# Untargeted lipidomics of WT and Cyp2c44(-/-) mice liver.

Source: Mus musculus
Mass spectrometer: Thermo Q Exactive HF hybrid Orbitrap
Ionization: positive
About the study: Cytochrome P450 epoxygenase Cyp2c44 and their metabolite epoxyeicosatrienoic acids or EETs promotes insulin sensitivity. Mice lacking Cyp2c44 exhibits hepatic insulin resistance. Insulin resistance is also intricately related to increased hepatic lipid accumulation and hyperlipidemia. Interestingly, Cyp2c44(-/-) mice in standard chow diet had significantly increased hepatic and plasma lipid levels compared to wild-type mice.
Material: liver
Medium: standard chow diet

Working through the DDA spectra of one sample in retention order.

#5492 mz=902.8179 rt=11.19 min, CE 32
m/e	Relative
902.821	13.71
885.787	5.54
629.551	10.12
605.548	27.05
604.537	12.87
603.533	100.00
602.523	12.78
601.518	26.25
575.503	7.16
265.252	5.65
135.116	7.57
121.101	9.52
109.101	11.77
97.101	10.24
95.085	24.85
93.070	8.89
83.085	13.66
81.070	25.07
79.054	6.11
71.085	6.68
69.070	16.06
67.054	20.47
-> Level 3: TG 54:3 | C57H104O6 | [M+NH4]+. Sum composition; the individual chains are not resolved.
Annotated peaks: 902.821: C57H108NO6+ precursor; 885.787: C57H105O6+; 629.551: C41H73O4+; 605.548: C39H73O4+; 603.533: C39H71O4+; 601.518: C39H69O4+; 575.503: C37H67O4+; 265.252: C18H33O+; 135.116: C10H15+; 109.101: C8H13+; 97.101: C7H13+; 95.085: C7H11+; 93.070: C7H9+; 83.085: C6H11+; 81.070: C6H9+; 79.054: C6H7+; 71.085: C5H11+; 69.070: C5H9+; 67.054: C5H7+

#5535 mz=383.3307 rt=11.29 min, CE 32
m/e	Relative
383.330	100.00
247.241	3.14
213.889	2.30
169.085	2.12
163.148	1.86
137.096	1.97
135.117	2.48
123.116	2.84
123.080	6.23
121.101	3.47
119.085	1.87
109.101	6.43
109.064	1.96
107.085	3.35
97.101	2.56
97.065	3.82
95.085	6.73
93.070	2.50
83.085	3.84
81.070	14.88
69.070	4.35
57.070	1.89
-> The ion is C27H43O+. Confidence 1.00.
Possible structures for C27H42O [M+H]+ (probability): 3,5-cholestadien-7-one, CC(C)CCCC(C)C1CCC2C3C(=O)C=C4C=CCCC4(C)C3CCC12C, p=0.27; CC(C)CCCC(C)C1CCC2C3C=CC4CC(=O)C=CC4(C)C3CCC12C, p=0.10; not listed, p=0.63
Annotated peaks: 383.330: C27H43O+ precursor; 247.241: C18H31+; 163.148: C12H19+; 137.096: C9H13O+; 135.117: C10H15+; 119.085: C9H11+; 109.101: C8H13+; 109.064: C7H9O+; 107.085: C8H11+; 97.101: C7H13+; 97.065: C6H9O+; 95.085: C7H11+; 93.070: C7H9+; 83.085: C6H11+; 81.070: C6H9+; 69.070: C5H9+; 57.070: C4H9+

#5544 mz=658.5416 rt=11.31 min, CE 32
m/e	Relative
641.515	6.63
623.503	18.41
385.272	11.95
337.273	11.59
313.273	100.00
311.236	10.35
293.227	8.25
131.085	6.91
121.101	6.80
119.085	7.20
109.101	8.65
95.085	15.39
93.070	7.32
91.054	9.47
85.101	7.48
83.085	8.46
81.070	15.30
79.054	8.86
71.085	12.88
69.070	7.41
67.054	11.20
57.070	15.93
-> Ion C41H72NO5+, likely [M+NH4]+ of C41H68O5; structure open. Likely class: Glycerolipids. Confidence 0.99.
Annotated peaks: 641.515: C41H69O5+; 623.503: C41H67O4+; 385.272: C25H37O3+; 337.273: C21H37O3+; 313.273: C19H37O3+; 311.236: C22H31O+; 293.227: C22H29+; 131.085: C10H11+; 119.085: C9H11+; 109.101: C8H13+; 95.085: C7H11+; 93.070: C7H9+; 91.054: C7H7+; 85.101: C6H13+; 83.085: C6H11+; 81.070: C6H9+; 79.054: C6H7+; 71.085: C5H11+; 69.070: C5H9+; 67.054: C5H7+; 57.070: C4H9+

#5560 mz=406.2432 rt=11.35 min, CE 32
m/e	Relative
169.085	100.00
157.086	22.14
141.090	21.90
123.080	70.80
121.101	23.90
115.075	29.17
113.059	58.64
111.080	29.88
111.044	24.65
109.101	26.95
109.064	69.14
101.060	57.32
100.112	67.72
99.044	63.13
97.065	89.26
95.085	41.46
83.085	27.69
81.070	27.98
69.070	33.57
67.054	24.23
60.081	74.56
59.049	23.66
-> The ion is C19H36NO8+. Confidence 0.91.
Annotated peaks: 169.085: C9H13O3+; 157.086: C8H13O3+; 141.090: C8H13O2+; 115.075: C6H11O2+; 113.059: C6H9O2+; 111.080: C7H11O+; 111.044: C6H7O2+; 109.101: C8H13+; 109.064: C7H9O+; 101.060: C5H9O2+; 99.044: C5H7O2+; 97.065: C6H9O+; 95.085: C7H11+; 83.085: C6H11+; 81.070: C6H9+; 69.070: C5H9+; 67.054: C5H7+; 59.049: C3H7O+

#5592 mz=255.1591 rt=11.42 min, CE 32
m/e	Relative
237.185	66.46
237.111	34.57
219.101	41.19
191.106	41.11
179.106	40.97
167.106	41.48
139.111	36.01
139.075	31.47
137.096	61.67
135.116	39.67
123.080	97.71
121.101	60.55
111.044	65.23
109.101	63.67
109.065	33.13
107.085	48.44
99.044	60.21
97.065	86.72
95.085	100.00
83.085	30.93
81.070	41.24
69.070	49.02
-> The ion is C14H23O4+. Confidence 0.97.
Annotated peaks: 191.106: C12H15O2+; 179.106: C11H15O2+; 167.106: C10H15O2+; 139.111: C9H15O+; 139.075: C8H11O2+; 137.096: C9H13O+; 135.116: C10H15+; 111.044: C6H7O2+; 109.101: C8H13+; 109.065: C7H9O+; 107.085: C8H11+; 99.044: C5H7O2+; 97.065: C6H9O+; 95.085: C7H11+; 83.085: C6H11+; 81.070: C6H9+; 69.070: C5H9+

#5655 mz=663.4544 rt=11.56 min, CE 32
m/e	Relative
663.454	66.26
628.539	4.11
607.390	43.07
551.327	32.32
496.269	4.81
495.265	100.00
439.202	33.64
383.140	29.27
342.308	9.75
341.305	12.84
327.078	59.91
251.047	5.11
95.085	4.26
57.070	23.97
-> C42H63O4P, [M+H]+: Tris(2,4-di-tert-butylphenyl)phosphate or an isomer (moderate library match). CC(C)(C)c1ccc(OP(=O)(Oc2ccc(C(C)(C)C)cc2C(C)(C)C)Oc2ccc(C(C)(C)C)cc2C(C)(C)C)c(C(C)(C)C)c1. Belongs to Organic phosphoric acids and derivatives.
Annotated peaks: 663.454: C42H64O4P+ precursor; 607.390: C38H56O4P+; 551.327: C34H48O4P+; 495.265: C30H40O4P+; 439.202: C26H32O4P+; 383.140: C22H24O4P+; 327.078: C18H16O4P+

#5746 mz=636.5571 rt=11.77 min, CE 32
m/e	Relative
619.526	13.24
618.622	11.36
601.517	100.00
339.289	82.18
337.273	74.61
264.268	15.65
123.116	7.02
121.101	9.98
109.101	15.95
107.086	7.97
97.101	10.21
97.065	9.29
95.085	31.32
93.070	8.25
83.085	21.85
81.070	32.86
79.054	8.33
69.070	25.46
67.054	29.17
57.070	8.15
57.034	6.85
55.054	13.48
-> DG 18:1_18:2, C39H70O5, [M+NH4]+; diacylglycerol by its class-specific fragments.
Annotated peaks: 619.526: C39H71O5+; 601.517: C39H69O4+; 339.289: C21H39O3+; 337.273: C21H37O3+; 264.268: C18H34N+; 109.101: C8H13+; 107.086: C8H11+; 97.101: C7H13+; 97.065: C6H9O+; 95.085: C7H11+; 93.070: C7H9+; 83.085: C6H11+; 81.070: C6H9+; 79.054: C6H7+; 69.070: C5H9+; 67.054: C5H7+; 57.070: C4H9+; 57.034: C3H5O+; 55.054: C4H7+

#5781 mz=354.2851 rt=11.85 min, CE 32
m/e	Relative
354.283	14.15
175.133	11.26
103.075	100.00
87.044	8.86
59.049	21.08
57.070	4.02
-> Ion C17H40NO6+, likely [M+NH4]+ of C17H36O6; structure open. Likely class: Organooxygen compounds. Confidence 0.93.
Possible structures for C17H36O6 [M+NH4]+ (probability): CCCCOCCOCCOCOCCOCCOCCCC, p=0.42; not listed, p=0.58
Annotated peaks: 354.283: C17H40NO6+ precursor; 175.133: C9H19O3+; 103.075: C5H11O2+; 87.044: C4H7O2+; 59.049: C3H7O+; 57.070: C4H9+

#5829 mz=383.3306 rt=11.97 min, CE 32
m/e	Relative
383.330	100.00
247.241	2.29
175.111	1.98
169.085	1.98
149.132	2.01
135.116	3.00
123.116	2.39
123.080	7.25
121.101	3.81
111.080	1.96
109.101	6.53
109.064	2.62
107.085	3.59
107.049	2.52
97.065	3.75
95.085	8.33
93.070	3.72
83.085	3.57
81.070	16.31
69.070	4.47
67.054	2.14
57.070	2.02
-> The ion is C27H43O+. Confidence 1.00.
Possible structures for C27H42O [M+H]+ (probability): 3,5-cholestadien-7-one, CC(C)CCCC(C)C1CCC2C3C(=O)C=C4C=CCCC4(C)C3CCC12C, p=0.27; CC(C)CCCC(C)C1CCC2C3C=CC4CC(=O)C=CC4(C)C3CCC12C, p=0.10; not listed, p=0.63
Annotated peaks: 383.330: C27H43O+ precursor; 247.241: C18H31+; 175.111: C12H15O+; 149.132: C11H17+; 135.116: C10H15+; 111.080: C7H11O+; 109.101: C8H13+; 109.064: C7H9O+; 107.085: C8H11+; 107.049: C7H7O+; 97.065: C6H9O+; 95.085: C7H11+; 93.070: C7H9+; 83.085: C6H11+; 81.070: C6H9+; 69.070: C5H9+; 67.054: C5H7+; 57.070: C4H9+

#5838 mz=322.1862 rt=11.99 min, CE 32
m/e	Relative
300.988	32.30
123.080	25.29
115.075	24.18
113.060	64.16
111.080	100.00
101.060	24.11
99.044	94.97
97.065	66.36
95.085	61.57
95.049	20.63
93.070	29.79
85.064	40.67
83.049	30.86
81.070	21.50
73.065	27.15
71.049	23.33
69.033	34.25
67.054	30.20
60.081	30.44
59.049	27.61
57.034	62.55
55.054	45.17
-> The ion is C14H28NO7+. Confidence 0.97.
Annotated peaks: 115.075: C6H11O2+; 113.060: C6H9O2+; 111.080: C7H11O+; 101.060: C5H9O2+; 99.044: C5H7O2+; 97.065: C6H9O+; 95.085: C7H11+; 95.049: C6H7O+; 93.070: C7H9+; 85.064: C5H9O+; 83.049: C5H7O+; 81.070: C6H9+; 73.065: C4H9O+; 71.049: C4H7O+; 69.033: C4H5O+; 67.054: C5H7+; 59.049: C3H7O+; 57.034: C3H5O+; 55.054: C4H7+

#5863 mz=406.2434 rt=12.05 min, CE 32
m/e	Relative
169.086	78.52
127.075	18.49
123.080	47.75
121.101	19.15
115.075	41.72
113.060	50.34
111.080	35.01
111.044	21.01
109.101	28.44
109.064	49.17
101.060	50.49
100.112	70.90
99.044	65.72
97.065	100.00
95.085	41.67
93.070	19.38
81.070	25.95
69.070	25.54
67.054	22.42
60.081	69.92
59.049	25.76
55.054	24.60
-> The ion is C19H36NO8+. Confidence 0.91.
Annotated peaks: 169.086: C9H13O3+; 127.075: C7H11O2+; 115.075: C6H11O2+; 113.060: C6H9O2+; 111.080: C7H11O+; 111.044: C6H7O2+; 109.101: C8H13+; 109.064: C7H9O+; 101.060: C5H9O2+; 99.044: C5H7O2+; 97.065: C6H9O+; 95.085: C7H11+; 93.070: C7H9+; 81.070: C6H9+; 69.070: C5H9+; 67.054: C5H7+; 59.049: C3H7O+; 55.054: C4H7+

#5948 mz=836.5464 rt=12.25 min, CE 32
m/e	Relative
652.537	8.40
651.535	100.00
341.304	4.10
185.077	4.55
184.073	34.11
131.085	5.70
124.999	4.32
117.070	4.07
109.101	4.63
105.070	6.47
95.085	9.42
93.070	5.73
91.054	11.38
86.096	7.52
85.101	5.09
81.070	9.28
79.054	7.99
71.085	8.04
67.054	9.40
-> Level 3: PS 40:6 | C46H78NO10P | [M+H]+. Sum composition; the individual chains are not resolved.
Annotated peaks: 341.304: C21H41O3+; 131.085: C10H11+; 117.070: C9H9+; 109.101: C8H13+; 105.070: C8H9+; 95.085: C7H11+; 93.070: C7H9+; 91.054: C7H7+; 85.101: C6H13+; 81.070: C6H9+; 79.054: C6H7+; 71.085: C5H11+; 67.054: C5H7+

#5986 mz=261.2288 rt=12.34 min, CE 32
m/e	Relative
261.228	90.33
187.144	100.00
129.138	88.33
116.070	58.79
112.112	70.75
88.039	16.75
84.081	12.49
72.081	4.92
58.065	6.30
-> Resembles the [M+H]+ spectrum of N1-acetylspermine (CC(=O)NCCCNCCCCNCCCN, m/z 245.2336); the precursor differs by +O. That gives C12H28N4O2 ([M+H]+). Likely change: an extra oxygen (hydroxylated or oxidized form). The link is tentative.
Annotated peaks: 261.228: C12H29N4O2+ precursor; 187.144: C9H19N2O2+; 129.138: C7H17N2+; 116.070: C5H10NO2+; 112.112: C7H14N+; 88.039: C3H6NO2+; 84.081: C5H10N+; 72.081: C4H10N+; 58.065: C3H8N+

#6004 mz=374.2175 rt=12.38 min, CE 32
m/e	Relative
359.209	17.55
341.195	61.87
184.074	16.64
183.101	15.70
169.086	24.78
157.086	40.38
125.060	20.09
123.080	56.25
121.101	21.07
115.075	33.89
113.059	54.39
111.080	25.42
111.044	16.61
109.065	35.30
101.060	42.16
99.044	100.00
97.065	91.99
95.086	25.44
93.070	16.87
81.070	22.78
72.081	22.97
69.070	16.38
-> The ion is C18H32NO7+. Confidence 0.93.
Annotated peaks: 184.074: C9H12O4+•; 183.101: C10H15O3+; 169.086: C9H13O3+; 157.086: C8H13O3+; 125.060: C7H9O2+; 115.075: C6H11O2+; 113.059: C6H9O2+; 111.080: C7H11O+; 111.044: C6H7O2+; 109.065: C7H9O+; 101.060: C5H9O2+; 99.044: C5H7O2+; 97.065: C6H9O+; 95.086: C7H11+; 93.070: C7H9+; 81.070: C6H9+; 69.070: C5H9+

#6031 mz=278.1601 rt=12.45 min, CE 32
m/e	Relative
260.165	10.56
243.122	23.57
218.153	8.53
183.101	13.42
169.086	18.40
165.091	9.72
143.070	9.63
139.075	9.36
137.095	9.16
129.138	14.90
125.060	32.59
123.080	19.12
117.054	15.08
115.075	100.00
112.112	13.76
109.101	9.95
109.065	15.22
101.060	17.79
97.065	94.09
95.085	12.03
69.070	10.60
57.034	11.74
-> Ion C12H24NO6+, likely [M+NH4]+ of C12H20O6; structure open. Confidence 0.91.
Annotated peaks: 243.122: C12H19O5+; 183.101: C10H15O3+; 169.086: C9H13O3+; 165.091: C10H13O2+; 143.070: C7H11O3+; 139.075: C8H11O2+; 137.095: C9H13O+; 125.060: C7H9O2+; 117.054: C5H9O3+; 115.075: C6H11O2+; 109.101: C8H13+; 109.065: C7H9O+; 101.060: C5H9O2+; 97.065: C6H9O+; 95.085: C7H11+; 69.070: C5H9+; 57.034: C3H5O+

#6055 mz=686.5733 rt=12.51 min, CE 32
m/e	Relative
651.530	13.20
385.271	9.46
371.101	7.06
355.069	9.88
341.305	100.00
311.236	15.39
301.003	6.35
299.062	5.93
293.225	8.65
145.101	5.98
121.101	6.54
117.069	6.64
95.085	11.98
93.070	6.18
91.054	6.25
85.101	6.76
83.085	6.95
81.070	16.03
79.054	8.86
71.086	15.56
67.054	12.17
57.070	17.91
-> Fragments are those of a diacylglycerol. Mass fits DG 18:0_22:6, C43H72O5, as [M+NH4]+.
Annotated peaks: 651.530: C43H71O4+; 385.271: C25H37O3+; 341.305: C21H41O3+; 311.236: C22H31O+; 293.225: C22H29+; 145.101: C11H13+; 117.069: C9H9+; 95.085: C7H11+; 93.070: C7H9+; 91.054: C7H7+; 85.101: C6H13+; 83.085: C6H11+; 81.070: C6H9+; 79.054: C6H7+; 71.086: C5H11+; 67.054: C5H7+; 57.070: C4H9+

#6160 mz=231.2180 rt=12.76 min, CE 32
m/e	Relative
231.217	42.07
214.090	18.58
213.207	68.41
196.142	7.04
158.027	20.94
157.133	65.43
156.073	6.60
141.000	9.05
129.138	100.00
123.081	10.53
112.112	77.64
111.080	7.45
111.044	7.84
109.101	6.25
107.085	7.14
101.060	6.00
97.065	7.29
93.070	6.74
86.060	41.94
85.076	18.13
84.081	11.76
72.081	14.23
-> Ion C11H27N4O+, likely [M+H]+ of C11H26N4O; structure open. Confidence 0.92.
Possible structures for C11H26N4O [M+H]+ (probability): N-[3-[4-(3-aminopropylamino)butylamino]propyl]formamide, NCCCNCCCCNCCCNC=O (in silico), p=0.17; N-[2-[4-(3-aminopropylamino)butylamino]ethyl]acetamide, CC(=O)NCCNCCCCNCCCN, p=0.08; not listed, p=0.75
Annotated peaks: 231.217: C11H27N4O+ precursor; 213.207: C11H25N4+; 157.133: C8H17N2O+; 129.138: C7H17N2+; 112.112: C7H14N+; 111.080: C7H11O+; 109.101: C8H13+; 107.085: C8H11+; 97.065: C6H9O+; 93.070: C7H9+; 86.060: C4H8NO+; 85.076: C4H9N2+; 84.081: C5H10N+; 72.081: C4H10N+

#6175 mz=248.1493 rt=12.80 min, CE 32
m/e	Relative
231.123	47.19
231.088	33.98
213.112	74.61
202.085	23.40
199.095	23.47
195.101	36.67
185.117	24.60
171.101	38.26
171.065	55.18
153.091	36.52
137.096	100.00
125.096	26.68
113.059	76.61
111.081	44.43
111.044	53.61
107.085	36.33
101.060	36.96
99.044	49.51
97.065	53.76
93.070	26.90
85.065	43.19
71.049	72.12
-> Ion C11H22NO5+, likely [M+NH4]+ of C11H18O5; structure open. Confidence 0.95.
Annotated peaks: 231.123: C11H19O5+; 213.112: C11H17O4+; 199.095: C10H15O4+; 195.101: C11H15O3+; 185.117: C10H17O3+; 171.101: C9H15O3+; 171.065: C8H11O4+; 153.091: C9H13O2+; 137.096: C9H13O+; 125.096: C8H13O+; 113.059: C6H9O2+; 111.081: C7H11O+; 111.044: C6H7O2+; 107.085: C8H11+; 101.060: C5H9O2+; 99.044: C5H7O2+; 97.065: C6H9O+; 93.070: C7H9+; 85.065: C5H9O+; 71.049: C4H7O+

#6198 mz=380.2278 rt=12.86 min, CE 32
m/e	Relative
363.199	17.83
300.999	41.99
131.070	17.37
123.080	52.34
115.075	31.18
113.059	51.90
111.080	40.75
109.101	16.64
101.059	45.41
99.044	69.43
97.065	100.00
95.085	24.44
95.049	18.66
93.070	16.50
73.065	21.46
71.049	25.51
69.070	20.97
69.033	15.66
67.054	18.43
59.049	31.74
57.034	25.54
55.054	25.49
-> Ion C17H34NO8+, likely [M+NH4]+ of C17H30O8; structure open. Confidence 0.94.
Annotated peaks: 363.199: C17H31O8+; 131.070: C6H11O3+; 115.075: C6H11O2+; 113.059: C6H9O2+; 111.080: C7H11O+; 109.101: C8H13+; 101.059: C5H9O2+; 99.044: C5H7O2+; 97.065: C6H9O+; 95.085: C7H11+; 95.049: C6H7O+; 93.070: C7H9+; 73.065: C4H9O+; 71.049: C4H7O+; 69.070: C5H9+; 69.033: C4H5O+; 67.054: C5H7+; 59.049: C3H7O+; 57.034: C3H5O+; 55.054: C4H7+

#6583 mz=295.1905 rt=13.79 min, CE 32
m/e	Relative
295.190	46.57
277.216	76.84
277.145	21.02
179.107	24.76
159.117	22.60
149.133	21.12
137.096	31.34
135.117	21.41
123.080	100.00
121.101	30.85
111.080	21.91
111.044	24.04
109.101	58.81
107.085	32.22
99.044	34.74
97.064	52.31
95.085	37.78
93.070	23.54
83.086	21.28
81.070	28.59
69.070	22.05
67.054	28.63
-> The ion is C17H27O4+. Confidence 0.99.
Annotated peaks: 295.190: C17H27O4+ precursor; 179.107: C11H15O2+; 159.117: C12H15+; 149.133: C11H17+; 137.096: C9H13O+; 135.117: C10H15+; 111.080: C7H11O+; 111.044: C6H7O2+; 109.101: C8H13+; 107.085: C8H11+; 99.044: C5H7O2+; 97.064: C6H9O+; 95.085: C7H11+; 93.070: C7H9+; 83.086: C6H11+; 81.070: C6H9+; 69.070: C5H9+; 67.054: C5H7+

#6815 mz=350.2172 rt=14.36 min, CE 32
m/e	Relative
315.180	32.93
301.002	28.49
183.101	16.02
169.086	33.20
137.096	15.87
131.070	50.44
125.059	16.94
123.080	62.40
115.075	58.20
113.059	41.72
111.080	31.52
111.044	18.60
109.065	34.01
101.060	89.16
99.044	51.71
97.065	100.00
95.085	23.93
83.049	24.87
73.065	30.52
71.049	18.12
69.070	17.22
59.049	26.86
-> Ion C16H32NO7+, likely [M+NH4]+ of C16H28O7; structure open. Confidence 0.95.
Annotated peaks: 315.180: C16H27O6+; 183.101: C10H15O3+; 169.086: C9H13O3+; 137.096: C9H13O+; 131.070: C6H11O3+; 125.059: C7H9O2+; 115.075: C6H11O2+; 113.059: C6H9O2+; 111.080: C7H11O+; 111.044: C6H7O2+; 109.065: C7H9O+; 101.060: C5H9O2+; 99.044: C5H7O2+; 97.065: C6H9O+; 95.085: C7H11+; 83.049: C5H7O+; 73.065: C4H9O+; 71.049: C4H7O+; 69.070: C5H9+; 59.049: C3H7O+

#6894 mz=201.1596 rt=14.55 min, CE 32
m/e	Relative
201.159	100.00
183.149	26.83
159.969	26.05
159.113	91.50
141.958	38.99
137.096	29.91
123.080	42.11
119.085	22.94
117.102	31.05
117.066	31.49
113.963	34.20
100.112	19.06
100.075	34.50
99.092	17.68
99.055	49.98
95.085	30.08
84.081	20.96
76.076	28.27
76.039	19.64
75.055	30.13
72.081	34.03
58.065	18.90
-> Tentative composition C10H21N2O2+. Confidence 0.52.
Possible structures for C10H20N2O2 [M+H]+ (probability): N'-acetyl-N,N'-di(propan-2-yl)acetohydrazide, CC(=O)N(C(C)C)N(C(C)=O)C(C)C, p=0.36; not listed, p=0.64
Annotated peaks: 201.159: C10H21N2O2+ precursor; 183.149: C10H19N2O+; 159.113: C7H15N2O2+; 137.096: C9H13O+; 119.085: C9H11+; 117.102: C5H13N2O+; 117.066: C4H9N2O2+; 100.112: C6H14N+; 100.075: C5H10NO+; 99.092: C5H11N2+; 99.055: C4H7N2O+; 95.085: C7H11+; 84.081: C5H10N+; 76.076: C3H10NO+; 76.039: C2H6NO2+; 75.055: C2H7N2O+; 72.081: C4H10N+; 58.065: C3H8N+

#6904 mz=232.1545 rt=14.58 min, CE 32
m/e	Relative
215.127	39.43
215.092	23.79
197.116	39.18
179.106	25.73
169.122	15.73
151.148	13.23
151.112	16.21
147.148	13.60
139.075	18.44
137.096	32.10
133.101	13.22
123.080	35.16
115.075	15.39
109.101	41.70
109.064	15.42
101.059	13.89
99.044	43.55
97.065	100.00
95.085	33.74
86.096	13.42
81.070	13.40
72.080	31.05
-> The ion is C11H22NO4+. Confidence 0.98.
Annotated peaks: 215.127: C11H19O4+; 197.116: C11H17O3+; 179.106: C11H15O2+; 169.122: C10H17O2+; 151.112: C10H15O+; 139.075: C8H11O2+; 137.096: C9H13O+; 133.101: C10H13+; 115.075: C6H11O2+; 109.101: C8H13+; 109.064: C7H9O+; 101.059: C5H9O2+; 99.044: C5H7O2+; 97.065: C6H9O+; 95.085: C7H11+; 81.070: C6H9+

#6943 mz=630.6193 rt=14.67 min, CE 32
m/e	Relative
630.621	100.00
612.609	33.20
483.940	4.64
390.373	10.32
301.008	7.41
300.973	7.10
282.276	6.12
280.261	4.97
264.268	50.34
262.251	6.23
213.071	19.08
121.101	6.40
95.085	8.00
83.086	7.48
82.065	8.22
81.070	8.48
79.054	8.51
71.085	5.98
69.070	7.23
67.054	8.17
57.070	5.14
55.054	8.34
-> Cer 18:1;O2/24:1, C42H81NO3, [M+H-H2O]+; ceramide by its class-specific fragments. Double-bond positions are not determined.
Annotated peaks: 630.621: C42H80NO2+ precursor; 612.609: C42H78NO+; 390.373: C26H48NO+; 264.268: C18H34N+; 262.251: C18H32N+; 95.085: C7H11+; 83.086: C6H11+; 82.065: C5H8N+; 81.070: C6H9+; 79.054: C6H7+; 71.085: C5H11+; 69.070: C5H9+; 67.054: C5H7+; 57.070: C4H9+; 55.054: C4H7+

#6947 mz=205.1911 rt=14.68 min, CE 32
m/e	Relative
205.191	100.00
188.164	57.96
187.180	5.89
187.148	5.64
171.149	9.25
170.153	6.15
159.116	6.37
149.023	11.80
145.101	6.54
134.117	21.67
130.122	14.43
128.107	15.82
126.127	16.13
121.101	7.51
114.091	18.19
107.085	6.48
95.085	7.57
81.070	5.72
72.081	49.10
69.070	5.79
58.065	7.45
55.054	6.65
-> Ion C10H25N2O2+, likely [M+H]+ of C10H24N2O2; structure open. Likely class: Organonitrogen compounds. Confidence 0.92.
Annotated peaks: 205.191: C10H25N2O2+ precursor; 188.164: C10H22NO2+; 187.180: C10H23N2O+; 171.149: C9H19N2O+; 170.153: C10H20NO+; 134.117: C6H16NO2+; 130.122: C7H16NO+; 128.107: C7H14NO+; 126.127: C8H16N+; 107.085: C8H11+; 95.085: C7H11+; 81.070: C6H9+; 72.081: C4H10N+; 69.070: C5H9+; 58.065: C3H8N+; 55.054: C4H7+
